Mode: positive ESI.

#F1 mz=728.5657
Very strong: [184.0757]
Strong: [339.2934]
Medium: [337.2778]
Weak: [185.0792; 338.2812; 340.2957; 390.2799; 589.5247 [C38H69O4+ (loss of C3H10NO3P)]]
Assignment: The ion is C41H79NO7P+. Likely class: Glycerophospholipids. Observed at 8.4 min.

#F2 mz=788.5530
Very strong: [184.0756]
Medium: [603.5396 [C39H71O4+ (loss of C3H8NO6P)]; 604.5436 [C35H75NO4P+ (loss of C7H4O6)]]
Weak: [185.0790; 601.5273; 605.5493]
Assignment: Ion C42H79NO10P+, likely [M+H]+ of C42H78NO10P; structure open. Likely class: Glycerophospholipids. Observed at 8.4 min.

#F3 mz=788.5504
Very strong: [184.0758]
Strong: [603.5399 [C39H71O4+ (loss of C3H8NO6P)]]
Medium: [604.5420]
Weak: [185.0784; 601.5227 [C39H69O4+ (loss of C3H10NO6P)]; 605.5472]
Assignment: Level 3: PS 36:2 | C42H78NO10P | [M+H]+. Only the total of carbons and double bonds is known. Observed at 8.5 min.

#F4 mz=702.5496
Very strong: [184.0756; 339.2931]
Medium: [337.2779; 340.2966; 364.2650]
Weak: [185.0791; 266.2871 [C18H36N+]; 279.2711 [C19H35O+]; 311.2606 [C19H35O3+]; 561.5298 [C37H69O3+ (loss of C2H8NO4P)]]
Assignment: The ion is C39H77NO7P+. Likely class: Glycerophospholipids. Observed at 8.5 min.

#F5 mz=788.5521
Very strong: [184.0756]
Strong: [603.5397 [C39H71O4+ (loss of C3H8NO6P)]]
Medium: [604.5442]
Weak: [185.0789; 601.5263 [C39H69O4+ (loss of C3H10NO6P)]; 605.5478]
Assignment: Ion C42H79NO10P+, likely [M+H]+ of C42H78NO10P; structure open. Likely class: Glycerophospholipids. Observed at 8.6 min.

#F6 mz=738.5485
Very strong: [361.2769 [C23H37O3+]]
Strong: [184.0754]
Medium: [203.1814 [C15H23+]; 280.3034 [C19H38N+]; 293.2866 [C20H37O+]; 362.2809; 378.2812]
Weak: [95.0873 [C7H11+]; 282.2828 [C18H36NO+]; 680.5009 [C39H71NO6P+ (loss of C3H6O)]]
Assignment: The ion is C42H77NO7P+. Likely class: Glycerophospholipids. Observed at 8.6 min.

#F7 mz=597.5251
Very strong: [115.0880 [C5H11N2O+]]
Strong: [323.2733; 341.2831 [C19H37N2O3+]; 597.5253 [C35H69N2O5+ precursor]]
Medium: [116.0722 [C5H10NO2+]; 209.1929 [C14H25O+]; 305.2633; 324.2605; 359.2953 [C19H39N2O4+]]
Weak: [70.0661 [C4H8N+]]
Assignment: Ion C35H69N2O5+, likely [M+H]+ of C35H68N2O5; structure open. Likely class: Carboxylic acids and derivatives. Observed at 8.8 min.
Candidates for C35H68N2O5 [M+H]+, with the chance of each: CCCCCCCCCCCCCCCC(=O)OC(CCCCCCCCCCC)CC(=O)NC(CCCN)C(=O)O (in silico): 0.19 | CCCCCCCCCCCCCCCC(=O)OC(CCCCCC)CCCCCCC(=O)NC(CCCN)C(=O)O: 0.04 | CCCCCCCCCCCCCCCC(=O)NCCCC(NC(=O)CC(O)CCCCCCCCCCC)C(=O)O (in silico): 0.03 | something else: 0.74

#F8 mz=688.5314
Very strong: [339.2925 [C21H39O3+]]
Strong: [184.0755; 325.2778]
Medium: [282.2829 [C18H36NO+]; 311.2639; 326.2795; 340.2971; 350.2502; 364.2635; 551.5044 [C35H67O4+ (loss of C3H8NO3P)]]
Assignment: The ion is C38H75NO7P+. Likely class: Glycerophospholipids. Observed at 8.8 min.

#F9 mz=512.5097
Very strong: [256.2664 [C16H34NO+]; 283.2667 [C18H35O2+]; 512.5089 [C32H66NO3+ precursor]]
Medium: [257.2679; 274.2756 [C16H36NO2+]; 284.2703]
Weak: [102.0929 [C5H12NO+]; 228.2372; 311.2988 [C20H39O2+]; 496.3864]
Assignment: The ion is C32H66NO3+. Observed at 8.9 min.

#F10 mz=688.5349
Very strong: [325.2759 [C20H37O3+]; 339.2929]
Medium: [184.0766 [C12H10NO+]; 311.2618; 326.2803; 340.2971; 350.2500; 547.5127 [C36H67O3+ (loss of C2H8NO4P)]; 686.4563; 686.9583]
Assignment: The ion is C38H75NO7P+. Likely class: Glycerophospholipids. Observed at 8.9 min.

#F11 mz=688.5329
Very strong: [325.2770 [C20H37O3+]; 339.2931]
Medium: [184.0754; 279.2706 [C19H35O+]; 311.2610 [C19H35O3+]; 326.2812; 340.2966; 350.2484; 364.2651; 547.5104 [C36H67O3+ (loss of C2H8NO4P)]]
Assignment: The ion is C38H75NO7P+. Likely class: Glycerophospholipids. Observed at 8.9 min.

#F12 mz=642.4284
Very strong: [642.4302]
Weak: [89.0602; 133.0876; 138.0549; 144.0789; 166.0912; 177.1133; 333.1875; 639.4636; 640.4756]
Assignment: Unassigned. Observed at 9.0 min.

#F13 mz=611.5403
Very strong: [115.0879 [C5H11N2O+]]
Strong: [351.3046 [C21H39N2O2+]; 369.3161 [C21H41N2O3+]; 611.5390 [C36H71N2O5+ precursor]]
Medium: [116.0719 [C5H10NO2+]; 237.2245 [C16H29O+]; 264.2714 [C18H34N+]; 333.2947 [C21H37N2O+]; 352.2896 [C21H38NO3+]; 357.3148 [C20H41N2O3+]]
Assignment: Ion C36H71N2O5+, likely [M+H]+ of C36H70N2O5; structure open. Likely class: Carboxylic acids and derivatives. Observed at 9.0 min.
Candidates for C36H70N2O5 [M+H]+, with the chance of each: CCCCCCCCCCCCCC(CC(=O)NC(CCCN)C(=O)O)OC(=O)CCCCCCCCCCCC(C)C (in silico): 0.08 | CCCCCCCCCCCCCCC(=O)OC(CCCCCCCCCCCCC)CC(=O)NC(CCCN)C(=O)O (in silico): 0.03 | CC(C)CCCCCCCCCCCC(=O)OC(CCCCCCCCCCC(C)C)CC(=O)NC(CCCN)C(=O)O (in silico): 0.03 | something else: 0.86

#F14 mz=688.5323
Very strong: [325.2767 [C20H37O3+]]
Strong: [339.2920 [C21H39O3+]]
Medium: [184.0759; 311.2604 [C19H35O3+]; 326.2792; 340.2958; 350.2503; 364.2645; 547.5146 [C36H67O3+ (loss of C2H8NO4P)]; 551.5065 [C35H67O4+ (loss of C3H8NO3P)]]
Assignment: The ion is C38H75NO7P+. Likely class: Glycerophospholipids. Observed at 9.0 min.

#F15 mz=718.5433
Very strong: [184.0757; 577.5233 [C37H69O4+ (loss of C2H8NO4P)]]
Strong: [578.5255 [C33H73NO4P+ (loss of C6H4O4)]]
Medium: [338.2812 [C17H41NO3P+]]
Weak: [185.0781; 282.2821 [C18H36NO+]; 308.2993 [C20H38NO+]; 337.2751 [C21H37O3+]; 339.2907 [C21H39O3+]; 579.5309]
Assignment: The ion is C39H77NO8P+. Likely class: Glycerophospholipids. Observed at 9.1 min.

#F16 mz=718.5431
Very strong: [577.5237 [C37H69O4+ (loss of C2H8NO4P)]]
Strong: [184.0752; 578.5276]
Weak: [239.2395 [C16H31O+]; 265.2577; 282.2831 [C18H36NO+]; 308.2986 [C20H38NO+]; 337.2775; 339.2936; 579.5276]
Assignment: The ion is C39H77NO8P+. Likely class: Glycerophospholipids. Observed at 9.1 min.

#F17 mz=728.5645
Very strong: [337.2770 [C21H37O3+]]
Medium: [184.0755; 338.2796; 339.2899 [C21H39O3+]; 392.2952]
Weak: [294.3193 [C20H40N+]; 307.3031 [C21H39O+]; 544.5096 [C36H66NO2+ (loss of C5H13O5P)]; 587.5452 [C39H71O3+ (loss of C2H8NO4P)]; 668.5050 [C38H71NO6P+ (loss of C3H8O)]]
Assignment: The ion is C41H79NO7P+. Likely class: Glycerophospholipids. Observed at 9.2 min.

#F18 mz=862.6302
Very strong: [264.2715 [C18H34N+]]
Strong: [520.5131 [C34H66NO2+]]
Medium: [265.2750; 282.2824 [C18H36NO+]; 502.5015 [C34H64NO+]; 521.5166]
Weak: [252.2710 [C17H34N+]; 503.5058; 844.6201 [C46H86NO12+ (loss of H2O)]; 845.6220]
Assignment: C46H87NO13, seen as [M+H]+: Hex2Cer 18:1;O2/16:0. Double-bond positions are not determined. Compound class: dihexosylceramide. Observed at 9.4 min.

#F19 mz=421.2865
Very strong: [251.0838 [C15H11N2O2+ (loss of C12H26)]]
Medium: [252.0873; 308.1549; 350.2013; 421.2850 [C27H37N2O2+ precursor]]
Weak: [149.0250; 309.1609 [C19H21N2O2+ (loss of C8H16)]; 321.1574 [C20H21N2O2+ (loss of C7H16)]; 351.2053]
Assignment: Ion C27H37N2O2+, likely [M+H]+ of C27H36N2O2; structure open. Likely class: Anthracenes. Observed at 9.5 min.
Candidates for C27H36N2O2 [M+H]+, with the chance of each: 1-(2-ethylhexylamino)-4-(pentylamino)anthracene-9,10-dione, CCCCCNc1ccc(NCC(CC)CCCC)c2c1C(=O)c1ccccc1C2=O: 0.10 | CCCCCCCCNc1ccc(NCCCCC)c2c1C(=O)c1ccccc1C2=O (in silico): 0.09 | CCCCC(CC)CNc1ccc(NCCC(C)C)c2c1C(=O)c1ccccc1C2=O: 0.09 | something else: 0.72

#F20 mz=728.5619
Very strong: [184.0750]
Strong: [337.2771 [C21H37O3+]]
Medium: [338.2816]
Weak: [339.2896 [C21H39O3+]; 392.2969; 544.5115 [C36H66NO2+ (loss of C5H13O5P)]; 587.5436 [C39H71O3+ (loss of C2H8NO4P)]; 668.5024 [C38H71NO6P+ (loss of C3H8O)]; 683.5014 [C39H72O7P+ (loss of C2H7N)]; 726.5470]
Assignment: The ion is C41H79NO7P+. Likely class: Glycerophospholipids. Observed at 9.6 min.

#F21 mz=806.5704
Very strong: [184.0754]
Strong: [146.9829 [C4H4O4P+]; 623.5038; 747.4989 [C43H72O8P+ (loss of C3H9N)]; 806.5707 [C46H81NO8P+ precursor]]
Medium: [208.0004 [C5H7NO6P+]; 601.5219 [C39H69O4+]; 624.5078; 748.5037]
Weak: [602.5286]
Assignment: Ion C46H81NO8P+, likely [M+H]+ of C46H80NO8P; structure open. Likely class: Glycerophospholipids. Observed at 9.6 min.

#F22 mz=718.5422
Very strong: [184.0751]
Strong: [577.5224 [C37H69O4+ (loss of C2H8NO4P)]; 578.5259 [C33H73NO4P+ (loss of C6H4O4)]]
Medium: [337.2774; 339.2916 [C21H39O3+]]
Weak: [264.2714 [C18H34N+]; 282.2835; 338.2806 [C17H41NO3P+]; 575.5081 [C37H67O4+ (loss of C2H10NO4P)]; 579.5312]
Assignment: The ion is C39H77NO8P+. Likely class: Glycerophospholipids. Observed at 9.6 min.

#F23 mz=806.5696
Very strong: [184.0752]
Strong: [146.9836 [C4H4O4P+]; 623.5040; 747.4984 [C43H72O8P+ (loss of C3H9N)]; 806.5693 [C46H81NO8P+ precursor]]
Medium: [208.0008 [C5H7NO6P+]; 601.5209 [C39H69O4+]; 624.5082; 748.5042]
Weak: [86.0971 [C5H12N+]]
Assignment: Ion C46H81NO8P+, likely [M+H]+ of C46H80NO8P; structure open. Likely class: Glycerophospholipids. Observed at 9.6 min.

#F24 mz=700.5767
Very strong: [264.2711 [C18H34N+]]
Strong: [184.0752]
Medium: [265.2743; 282.2817 [C18H36NO+]; 520.5123 [C34H66NO2+ (loss of C6H12O6)]; 563.5408 [C37H71O3+ (loss of C3H7NO5)]; 682.5644 [C40H76NO7+ (loss of H2O)]]
Weak: [252.2721 [C17H34N+]; 502.5024 [C34H64NO+ (loss of C6H14O7)]; 521.5173]
Assignment: Fragments are those of a hexosylceramide. Mass fits HexCer 18:1;O2/16:0, C40H77NO8, as [M+H]+. Double-bond positions are not determined. Observed at 9.8 min.

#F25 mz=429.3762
Very strong: [165.0923 [C10H13O2+]]
Medium: [149.0969 [C10H13O+]; 177.0923 [C11H13O2+]; 191.1080 [C12H15O2+]; 205.1239 [C13H17O2+]; 429.3742 [C29H49O2+ precursor]]
Weak: [135.0814 [C9H11O+]; 137.0972 [C9H13O+]; 163.1124 [C11H15O+]; 166.0962]
Assignment: The ion is C29H49O2+. Likely class: Prenol lipids. Observed at 9.9 min.
Candidates for C29H48O2 [M+H]+, with the chance of each: Cc1c(C)c2c(c(C)c1O)CCC(C)(C=CCC(C)CCCC(C)CCCC(C)C)O2: 0.26 | something else: 0.74

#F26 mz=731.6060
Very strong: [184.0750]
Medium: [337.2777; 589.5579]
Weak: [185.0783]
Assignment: sphingomyelin; SM 36:1;O2; C41H83N2O6P; [M+H]+. Sum composition; the individual chains are not resolved. Observed at 9.9 min.

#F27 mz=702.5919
Very strong: [184.0744 [C12H10NO+]]
Strong: [522.5266 [C34H68NO2+ (loss of C6H12O6)]]
Medium: [266.2851 [C18H36N+]; 284.2972 [C18H38NO+]; 523.5296; 540.5395; 563.5413]
Weak: [256.2650 [C16H34NO+]; 541.5416; 564.5446]
Assignment: Level 3: C40H79NO8 | [M+H]+ | HexCer 34:0;O2 or isomer. Sum composition; the individual chains are not resolved. (hexosylceramide). Observed at 10.0 min.

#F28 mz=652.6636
Very strong: [284.2969 [C18H38NO+]; 634.6530 [C42H84NO2+ (loss of H2O)]]
Strong: [368.3925 [C24H50NO+]; 635.6554]
Medium: [266.2858 [C18H36N+]; 285.2988; 302.3056 [C18H40NO2+]; 369.3958; 636.6611; 652.6578 [C42H86NO3+ precursor]]
Assignment: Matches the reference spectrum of Cer 42:0;O2: C42H85NO3, ion [M+H]+. Class: ceramide. Observed at 10.0 min.

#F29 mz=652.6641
Very strong: [634.6516 [C42H84NO2+ (loss of H2O)]]
Strong: [284.2961 [C18H38NO+]; 635.6591]
Medium: [266.2868 [C18H36N+]; 285.3012; 302.3103; 368.3933 [C24H50NO+]]
Weak: [616.6376 [C42H82NO+ (loss of 2 H2O)]; 636.6603; 652.6608 [C42H86NO3+ precursor]]
Assignment: Lipid Cer 42:0;O2 (C42H85NO3, [M+H]+), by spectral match. Compound class: ceramide. Observed at 10.1 min.

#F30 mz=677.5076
Very strong: [677.5103 [C37H70N2NaO7+ precursor]]
Medium: [435.2853 [C22H40N2NaO5+]; 590.4803]
Weak: [348.2539; 436.2885; 572.4651; 591.4821; 659.5008 [C37H68N2NaO6+ (loss of H2O)]; 660.6696; 674.6506]
Assignment: Ion C37H70N2NaO7+, likely [M+Na]+ of C37H70N2O7; structure open. Likely class: Carboxylic acids and derivatives. Observed at 10.1 min.
Candidates for C37H70N2O7 [M+Na]+, with the chance of each: CC(C)CCCCCCCCCCCC(=O)OC(CCCCCCCCCCCC(C)C)CC(=O)NCC(=O)NC(CO)C(=O)O: 0.48 | NAGlySer 15:0/17:0, CCCCCCCCCCCCCCC(=O)OC(CCCCCCCC)CCCCCCCC(=O)NCC(=O)NC(CO)C(=O)O: 0.07 | CCCC(C)CCCCCCCCCC(CC(=O)NCC(=O)NC(CO)C(=O)O)OC(=O)CCCCCCCCCCCC(C)C: 0.05 | something else: 0.40

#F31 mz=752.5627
Very strong: [361.2760 [C23H37O3+]]
Strong: [184.0749; 392.2939]
Medium: [307.3040 [C21H39O+]; 362.2796; 363.2886 [C23H39O3+]; 387.2917 [C25H39O3+]; 393.2991]
Weak: [203.1827; 294.3158 [C20H40N+]]
Assignment: The ion is C43H79NO7P+. Likely class: Glycerophospholipids. Observed at 10.2 min.

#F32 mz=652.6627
Very strong: [634.6534 [C42H84NO2+ (loss of H2O)]]
Strong: [284.2973 [C18H38NO+]; 635.6591]
Medium: [266.2867 [C18H36N+]; 285.3006; 302.3086 [C18H40NO2+]; 368.3902 [C24H50NO+]]
Weak: [369.3946; 636.6580; 652.6589 [C42H86NO3+ precursor]]
Assignment: Cer 42:0;O2, C42H85NO3, [M+H]+ (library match). Belongs to ceramide. Observed at 10.2 min.

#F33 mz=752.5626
Very strong: [361.2760 [C23H37O3+]]
Medium: [184.0749; 203.1825; 294.3163 [C20H40N+]; 307.3030 [C21H39O+]; 362.2789; 363.2890 [C23H39O3+]; 392.2944]
Weak: [121.1023 [C9H13+]; 611.5460 [C41H71O3+ (loss of C2H8NO4P)]]
Assignment: The ion is C43H79NO7P+. Likely class: Glycerophospholipids. Observed at 10.2 min.

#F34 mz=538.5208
Very strong: [264.2706 [C18H34N+]]
Medium: [252.2702 [C17H34N+]; 265.2737; 282.2814 [C18H36NO+]]
Assignment: Fragments are those of a ceramide. Mass fits Cer 18:1;O2/16:0, C34H67NO3, as [M+H]+. Observed at 10.7 min.

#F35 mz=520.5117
Very strong: [264.2709 [C18H34N+]]
Medium: [252.2705 [C17H34N+]; 265.2743; 282.2809 [C18H36NO+]]
Weak: [283.2840]
Assignment: [M+H-H2O]+ of Cer 18:1;O2/16:0, C34H67NO3 (rule-based lipid annotation). Double-bond positions are not determined. Observed at 10.7 min.

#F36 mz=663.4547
Very strong: [495.2681 [C30H40O4P+ (loss of C12H24)]; 551.3311 [C34H48O4P+ (loss of C8H16)]]
Strong: [439.2068 [C26H32O4P+]; 496.2711; 552.3337; 607.3934 [C38H56O4P+ (loss of C4H8)]]
Medium: [608.3972; 663.4537 [C42H64O4P+ precursor]]
Weak: [383.1428 [C22H24O4P+]; 440.2095]
Assignment: Tris(2,4-di-tert-butylphenyl)phosphate, C42H63O4P, [M+H]+, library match (level 2). SMILES c1cc(OP(=O)(Oc2ccc(C(C)(C)C)cc2C(C)(C)C)Oc2ccc(C(C)(C)C)cc2C(C)(C)C)c(C(C)(C)C)cc1C(C)(C)C. Compound class: Organic acids and derivatives > Organic phosphoric acids and derivatives. Observed at 11.0 min.

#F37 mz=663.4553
Very strong: [495.2687 [C30H40O4P+ (loss of C12H24)]]
Strong: [439.2052 [C26H32O4P+]; 496.2716; 551.3301 [C34H48O4P+ (loss of C8H16)]; 607.3922 [C38H56O4P+ (loss of C4H8)]]
Medium: [552.3340; 608.3978; 663.4572 [C42H64O4P+ precursor]]
Weak: [383.1422 [C22H24O4P+]; 440.2083]
Assignment: [M+H]+ of Tris(2,4-di-tert-butylphenyl)phosphate (C42H63O4P); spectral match. CC(C)(C)c1ccc(OP(=O)(Oc2ccc(C(C)(C)C)cc2C(C)(C)C)Oc2ccc(C(C)(C)C)cc2C(C)(C)C)c(C(C)(C)C)c1 No standard was run, so an isomer is possible. Belongs to Organic phosphoric acids and derivatives. Observed at 11.0 min.

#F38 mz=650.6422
Very strong: [264.2697 [C18H34N+]]
Medium: [265.2734; 282.2785 [C18H36NO+]; 632.6361 [C42H82NO2+ (loss of H2O)]]
Weak: [236.2380; 252.2709 [C17H34N+]]
Assignment: Level 3: C42H83NO3 | [M+H]+ | Cer 18:1;O2/24:0 or isomer. Double-bond positions are not determined. Belongs to ceramide. Observed at 11.2 min.

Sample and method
Organism or sample type: Homo sapiens
Mass spectrometer: maXis
Extract: methanol
Method: Vials
Treatment: after tooth brushing
Material: saliva
Time: time point 9
Study: SEED - Saliva Metabolomics
Repository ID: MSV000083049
